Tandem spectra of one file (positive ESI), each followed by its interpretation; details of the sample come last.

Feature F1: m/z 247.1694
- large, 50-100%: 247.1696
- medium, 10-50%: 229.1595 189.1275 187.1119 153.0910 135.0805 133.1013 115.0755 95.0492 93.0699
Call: The ion is C16H23O2+. Observed at 6.6 min.
Peaks: 247.1696 C16H23O2+ (precursor); 229.1595 C16H21O+; 189.1275 C13H17O+; 187.1119 C13H15O+; 153.0910 C9H13O2+; 135.0805 C9H11O+; 133.1013 C10H13+; 115.0755 C6H11O2+; 95.0492 C6H7O+; 93.0699 C7H9+

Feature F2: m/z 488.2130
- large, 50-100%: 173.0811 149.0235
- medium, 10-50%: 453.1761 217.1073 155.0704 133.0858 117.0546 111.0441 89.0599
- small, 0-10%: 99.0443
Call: Ion C22H34NO11+, likely [M+NH4]+ of C22H30O11; structure open. Likely class: Carboxylic acids and derivatives. Observed at 6.6 min.
Peaks: 453.1761 C22H29O10+; 217.1073 C10H17O5+; 173.0811 C8H13O4+; 155.0704 C8H11O3+; 149.0235 C8H5O3+; 133.0858 C6H13O3+; 117.0546 C5H9O3+; 111.0441 C6H7O2+; 99.0443 C5H7O2+; 89.0599 C4H9O2+

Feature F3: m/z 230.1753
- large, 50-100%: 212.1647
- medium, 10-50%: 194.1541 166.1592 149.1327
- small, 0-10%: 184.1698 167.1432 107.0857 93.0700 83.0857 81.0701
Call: Ion C12H24NO3+, likely [M+H]+ of C12H23NO3; structure open. Observed at 6.7 min.
Ranked candidates for C12H23NO3 [M+H]+: 12-amino-12-oxododecanoic acid, NC(=O)CCCCCCCCCCC(=O)O (in silico), p=21%; other, p=79%
Peaks: 212.1647 C12H22NO2+; 194.1541 C12H20NO+; 184.1698 C11H22NO+; 167.1432 C11H19O+; 166.1592 C11H20N+; 149.1327 C11H17+; 107.0857 C8H11+; 93.0700 C7H9+; 83.0857 C6H11+; 81.0701 C6H9+

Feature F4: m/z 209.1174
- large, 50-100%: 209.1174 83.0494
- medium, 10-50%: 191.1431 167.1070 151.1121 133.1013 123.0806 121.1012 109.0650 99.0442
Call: The ion is C12H17O3+. Observed at 6.7 min.
Peaks: 209.1174 C12H17O3+ (precursor); 167.1070 C10H15O2+; 151.1121 C10H15O+; 133.1013 C10H13+; 123.0806 C8H11O+; 121.1012 C9H13+; 109.0650 C7H9O+; 99.0442 C5H7O2+; 83.0494 C5H7O+

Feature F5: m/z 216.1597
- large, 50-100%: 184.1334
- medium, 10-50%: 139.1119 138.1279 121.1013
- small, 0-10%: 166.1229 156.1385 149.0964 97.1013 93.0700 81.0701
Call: Ion C11H22NO3+, likely [M+H]+ of C11H21NO3; structure open. Likely class: Fatty Acyls. Observed at 6.6 min.
Peaks: 184.1334 C10H18NO2+; 166.1229 C10H16NO+; 156.1385 C9H18NO+; 149.0964 C10H13O+; 139.1119 C9H15O+; 138.1279 C9H16N+; 121.1013 C9H13+; 97.1013 C7H13+; 93.0700 C7H9+; 81.0701 C6H9+

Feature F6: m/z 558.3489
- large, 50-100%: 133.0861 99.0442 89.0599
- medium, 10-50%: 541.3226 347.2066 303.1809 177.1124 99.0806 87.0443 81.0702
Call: Ion C25H52NO12+, likely [M+NH4]+ of C25H48O12; structure open. Observed at 6.7 min.
Peaks: 541.3226 C25H49O12+; 303.1809 C15H27O6+; 177.1124 C8H17O4+; 133.0861 C6H13O3+; 99.0806 C6H11O+; 99.0442 C5H7O2+; 89.0599 C4H9O2+; 87.0443 C4H7O2+; 81.0702 C6H9+

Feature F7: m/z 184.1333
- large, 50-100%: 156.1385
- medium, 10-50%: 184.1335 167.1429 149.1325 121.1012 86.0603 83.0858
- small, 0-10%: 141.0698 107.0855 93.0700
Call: The ion is C10H18NO2+. Observed at 6.7 min.
Peaks: 184.1335 C10H18NO2+ (precursor); 156.1385 C9H18NO+; 121.1012 C9H13+; 107.0855 C8H11+; 93.0700 C7H9+; 86.0603 C4H8NO+; 83.0858 C6H11+

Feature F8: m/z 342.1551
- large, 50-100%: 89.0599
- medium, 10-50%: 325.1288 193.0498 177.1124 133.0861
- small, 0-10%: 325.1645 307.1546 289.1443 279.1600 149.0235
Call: Ion C16H24NO7+, likely [M+NH4]+ of C16H20O7; structure open. Observed at 6.6 min.
Ranked candidates for C16H20O7 [M+NH4]+: O=C1OCCOCCOCCOCCOC(=O)c2cccc1c2, p=25%; O=C1OCCOCCOCCOCCOC(=O)c2ccccc21, p=24%; other, p=51%
Peaks: 325.1288 C16H21O7+; 193.0498 C10H9O4+; 177.1124 C8H17O4+; 149.0235 C8H5O3+; 133.0861 C6H13O3+; 89.0599 C4H9O2+

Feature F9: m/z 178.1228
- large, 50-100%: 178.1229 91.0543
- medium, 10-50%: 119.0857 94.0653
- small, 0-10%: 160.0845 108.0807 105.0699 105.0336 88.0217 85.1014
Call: Ion C11H16NO+, likely [M+H]+ of C11H15NO; structure open. Observed at 6.7 min.
Ranked candidates for C11H15NO [M+H]+: CC(=O)NC(C)Cc1ccccc1, p=29%; 3-phenylpentanamide, CCC(CC(N)=O)c1ccccc1, p=4%; other, p=67%
Peaks: 178.1229 C11H16NO+ (precursor); 119.0857 C9H11+; 94.0653 C6H8N+; 91.0543 C7H7+

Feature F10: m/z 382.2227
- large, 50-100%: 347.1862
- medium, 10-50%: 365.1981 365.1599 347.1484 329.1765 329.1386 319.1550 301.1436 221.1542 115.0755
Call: Ion C20H32NO6+, likely [M+NH4]+ of C20H28O6; structure open. Observed at 6.6 min.
Peaks: 347.1862 C20H27O5+; 319.1550 C18H23O5+; 301.1436 C18H21O4+; 221.1542 C14H21O2+; 115.0755 C6H11O2+

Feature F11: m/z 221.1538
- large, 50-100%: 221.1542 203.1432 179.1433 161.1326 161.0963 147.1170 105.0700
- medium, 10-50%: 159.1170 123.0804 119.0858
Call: The ion is C14H21O2+. Observed at 6.6 min.
Peaks: 221.1542 C14H21O2+ (precursor); 203.1432 C14H19O+; 179.1433 C12H19O+; 161.1326 C12H17+; 161.0963 C11H13O+; 159.1170 C12H15+; 147.1170 C11H15+; 123.0804 C8H11O+; 119.0858 C9H11+; 105.0700 C8H9+

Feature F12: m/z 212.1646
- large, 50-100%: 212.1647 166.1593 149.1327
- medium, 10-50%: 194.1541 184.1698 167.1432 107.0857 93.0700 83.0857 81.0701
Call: The ion is C12H22NO2+. Observed at 6.7 min.
Peaks: 212.1647 C12H22NO2+ (precursor); 194.1541 C12H20NO+; 184.1698 C11H22NO+; 167.1432 C11H19O+; 166.1593 C11H20N+; 149.1327 C11H17+; 107.0857 C8H11+; 93.0700 C7H9+; 83.0857 C6H11+; 81.0701 C6H9+

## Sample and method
Source given for the study: environmental samples
MS platform: Q Exactive
Material: reef water dissolved organic matter
Setting: coral reef
Data set: Moorea2021 Diel PearlJam Recharge
Accession: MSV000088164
